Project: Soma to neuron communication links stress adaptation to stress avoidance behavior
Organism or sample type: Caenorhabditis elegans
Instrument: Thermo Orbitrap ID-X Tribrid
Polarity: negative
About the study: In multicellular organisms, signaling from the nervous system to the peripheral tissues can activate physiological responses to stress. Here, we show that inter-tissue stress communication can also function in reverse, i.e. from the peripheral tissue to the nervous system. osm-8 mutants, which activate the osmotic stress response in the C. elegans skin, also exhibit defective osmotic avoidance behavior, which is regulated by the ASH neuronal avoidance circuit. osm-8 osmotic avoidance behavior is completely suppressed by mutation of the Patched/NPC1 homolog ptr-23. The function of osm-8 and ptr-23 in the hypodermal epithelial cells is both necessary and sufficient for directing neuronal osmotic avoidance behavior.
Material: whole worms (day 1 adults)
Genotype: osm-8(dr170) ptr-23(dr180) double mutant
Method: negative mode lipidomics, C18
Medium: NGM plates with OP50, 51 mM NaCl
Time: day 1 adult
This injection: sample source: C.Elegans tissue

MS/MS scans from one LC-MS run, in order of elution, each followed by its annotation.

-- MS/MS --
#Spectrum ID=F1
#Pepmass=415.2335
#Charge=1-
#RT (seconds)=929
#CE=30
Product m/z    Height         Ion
291.7176       0.13
143.0715       0.15           C7H11O3-
99.0452        0.18           C5H7O2-
87.0086        0.23           C3H3O3-
84.9084        0.13
61.0867        0.12
59.0137        1.00           C2H3O2-
57.0345        0.16           C3H5O-
-> Composition C21H35O8-; not identified further. (p = 0.98)

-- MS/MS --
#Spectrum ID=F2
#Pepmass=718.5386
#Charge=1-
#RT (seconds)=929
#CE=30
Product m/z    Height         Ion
718.5378       0.09           precursor
505.9947       0.01
466.2955       0.04
448.2878       0.02
361.1326       0.07
297.2810       0.05
293.0723       0.03
283.2679       0.01
270.2523       0.07
269.2486       1.00           C17H33O2-
269.2179       0.01
269.2101       0.01
255.2348       0.03
246.7533       0.01
242.2201       0.01
241.2170       0.15           C15H29O2-
220.9744       0.01
196.0384       0.02
158.9766       0.01
140.0124       0.03
78.9591        0.01
-> [M-H]- of PE 17:0_17:0, C39H78NO8P (rule-based lipid annotation).

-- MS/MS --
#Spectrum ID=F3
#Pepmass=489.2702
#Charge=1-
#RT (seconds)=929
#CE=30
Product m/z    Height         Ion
113.0607       0.34           C6H9O2-
97.0662        0.31           C6H9O-
87.0087        0.27           C3H3O3-
59.0138        1.00           C2H3O2-
57.0347        0.35           C3H5O-
-> Composition C24H41O10-; not identified further. (p = 0.91)

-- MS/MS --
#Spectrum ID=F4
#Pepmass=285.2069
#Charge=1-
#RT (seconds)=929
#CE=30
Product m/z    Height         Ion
285.2080       1.00           precursor
275.8461       0.22
267.1976       0.28
138.8543       0.24
87.0089        0.40           C3H3O3-
59.0139        0.72           C2H3O2-
57.0345        0.27           C3H5O-
-> Composition C16H29O4-; not identified further. (p = 0.99)

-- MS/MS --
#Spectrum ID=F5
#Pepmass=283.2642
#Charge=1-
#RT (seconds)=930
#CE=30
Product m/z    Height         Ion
283.2643       1.00           precursor
99.0451        0.01           C5H7O2-
83.0505        0.01           C5H7O-
57.0345        0.01           C3H5O-
-> Composition C18H35O2-; not identified further. Possibly formed in the source. (p = 0.96)

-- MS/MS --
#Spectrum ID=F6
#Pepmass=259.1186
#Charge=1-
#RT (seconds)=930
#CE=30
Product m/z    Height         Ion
259.1192       1.00           precursor
143.0720       0.13           C7H11O3-
99.0451        0.21           C5H7O2-
87.0088        0.92           C3H3O3-
59.0139        0.40           C2H3O2-
57.0345        0.25           C3H5O-
50.9388        0.13
-> Composition C12H19O6-; not identified further. (p = 1.00)

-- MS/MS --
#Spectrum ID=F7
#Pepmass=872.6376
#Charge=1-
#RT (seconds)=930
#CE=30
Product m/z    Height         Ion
799.6112       0.04
798.6023       0.20           C45H85NO8P- (loss of C3H6O2)
798.4217       0.01
520.3395       0.04
502.3297       0.01
309.2791       0.03
296.2673       0.08
295.2643       1.00           C19H35O2-
281.2482       0.03
224.0688       0.02
168.0432       0.03
-> Fragments are those of a phosphatidylcholine. Mass fits PC 19:1_19:1, C46H88NO8P, as [M+CH3COO]-.

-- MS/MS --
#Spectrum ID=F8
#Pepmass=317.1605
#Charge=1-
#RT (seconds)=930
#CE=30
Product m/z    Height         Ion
317.1598       0.43           precursor
264.7360       0.14
143.0701       0.13
125.0599       0.14           C7H9O2-
113.0605       0.15           C6H9O2-
99.0453        0.42           C5H7O2-
89.9390        0.16
87.0090        0.43           C3H3O3-
59.0138        1.00           C2H3O2-
57.0348        0.28           C3H5O-
-> Composition C15H25O7-; not identified further. (p = 0.92)

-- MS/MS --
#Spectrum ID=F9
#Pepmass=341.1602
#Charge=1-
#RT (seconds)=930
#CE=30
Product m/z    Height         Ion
113.0606       0.68           C6H9O2-
87.9655        0.58
59.0139        1.00           C2H3O2-
-> Composition C17H25O7-; not identified further. (p = 0.92)

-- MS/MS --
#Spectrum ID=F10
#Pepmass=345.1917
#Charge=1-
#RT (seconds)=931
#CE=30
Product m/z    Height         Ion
317.0536       0.14
113.0613       0.14           C6H9O2-
87.0089        0.21           C3H3O3-
59.0138        1.00           C2H3O2-
-> Composition C17H29O7-; not identified further. (p = 0.97)

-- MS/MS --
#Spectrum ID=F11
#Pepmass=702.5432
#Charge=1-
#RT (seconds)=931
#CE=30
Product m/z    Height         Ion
702.5473       0.15           precursor
466.3310       0.07           C23H49NO6P-
448.3212       0.04
373.0378       0.02
297.7128       0.02
282.2525       0.05
281.2491       0.09           C18H33O2-
267.2324       0.04
254.2222       0.05
253.2173       1.00           C16H29O2-
241.2173       0.12           C15H29O2-
75.8907        0.01
-> Lipid PC O-31:1 (C39H78NO7P, [M-H]-); chains and positions are not fixed. (p = 0.95)

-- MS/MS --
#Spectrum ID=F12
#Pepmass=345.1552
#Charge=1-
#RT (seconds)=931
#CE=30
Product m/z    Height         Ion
345.1564       0.27           precursor
97.0659        0.16           C6H9O-
89.0524        0.14
87.0091        0.30           C3H3O3-
59.0138        1.00           C2H3O2-
-> Composition C16H25O8-; not identified further. (p = 0.98)

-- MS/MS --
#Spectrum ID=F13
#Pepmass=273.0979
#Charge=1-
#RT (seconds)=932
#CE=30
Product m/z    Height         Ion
273.0986       0.79           precursor
213.0772       1.00           C10H13O5- (loss of C2H4O2)
159.0672       0.23           C7H11O4-
125.0975       0.23           C8H13O-
87.0086        0.42           C3H3O3-
59.0138        0.86           C2H3O2-
56.9330        0.20
50.9044        0.21
-> Composition C12H17O7-; not identified further. (p = 0.99)

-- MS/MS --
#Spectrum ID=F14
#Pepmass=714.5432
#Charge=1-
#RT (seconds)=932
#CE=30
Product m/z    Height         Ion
714.5456       0.12           precursor
450.3001       0.10           C22H45NO6P-
432.2895       0.05           C22H43NO5P-
282.2522       0.05
281.2486       1.00           C18H33O2-
281.2151       0.01
269.2483       0.15           C17H33O2-
267.2329       0.02
241.2177       0.06           C15H29O2-
196.0381       0.02
140.0125       0.02
127.1255       0.01
-> C40H77NO7P-; most likely C40H78NO7P as [M-H]-. No structure assigned. Likely class: Glycerophospholipids. (p = 0.99)

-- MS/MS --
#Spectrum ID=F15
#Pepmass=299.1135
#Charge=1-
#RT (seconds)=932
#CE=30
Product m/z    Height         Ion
113.0606       0.38           C6H9O2-
87.0087        0.75           C3H3O3-
59.0140        1.00           C2H3O2-
-> Composition C14H19O7-; not identified further. (p = 0.91)

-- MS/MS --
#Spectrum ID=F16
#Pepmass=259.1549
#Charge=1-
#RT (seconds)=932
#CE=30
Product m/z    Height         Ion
259.1554       0.42           precursor
209.0838       0.13
143.0715       0.33           C7H11O3-
99.0450        0.24           C5H7O2-
87.0084        1.00           C3H3O3-
79.0325        0.14
59.0140        0.53           C2H3O2-
57.0347        0.17           C3H5O-
-> Composition C13H23O5-; not identified further. (p = 1.00)

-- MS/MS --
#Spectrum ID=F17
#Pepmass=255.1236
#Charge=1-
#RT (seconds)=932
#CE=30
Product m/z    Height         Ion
255.1241       1.00           precursor
211.2049       0.37
211.1334       0.42           C12H19O3- (loss of CO2)
173.0439       0.44
147.8617       0.39
123.0813       0.48           C8H11O-
87.0085        0.48           C3H3O3-
-> Composition C13H19O5-; not identified further. (p = 0.99)

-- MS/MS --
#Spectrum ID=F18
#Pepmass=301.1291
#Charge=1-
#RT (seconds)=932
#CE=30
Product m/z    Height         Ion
154.8110       0.20
87.0091        0.38           C3H3O3-
59.0138        1.00           C2H3O2-
-> Composition C14H21O7-; not identified further. (p = 0.91)

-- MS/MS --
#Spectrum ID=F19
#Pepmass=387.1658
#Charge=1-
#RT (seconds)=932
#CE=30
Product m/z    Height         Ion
143.0714       0.26           C7H11O3-
113.0608       0.23           C6H9O2-
97.0664        0.22           C6H9O-
87.0087        0.24           C3H3O3-
59.0138        1.00           C2H3O2-
-> Composition C18H27O9-; not identified further. (p = 0.98)

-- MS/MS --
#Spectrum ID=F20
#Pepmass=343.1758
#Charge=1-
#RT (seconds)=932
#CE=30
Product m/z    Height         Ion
110.0518       0.24
101.9254       0.21
89.0244        0.23           C3H5O3-
73.0297        0.22           C3H5O2-
59.0139        1.00           C2H3O2-
-> Composition C17H27O7-; not identified further. (p = 0.99)
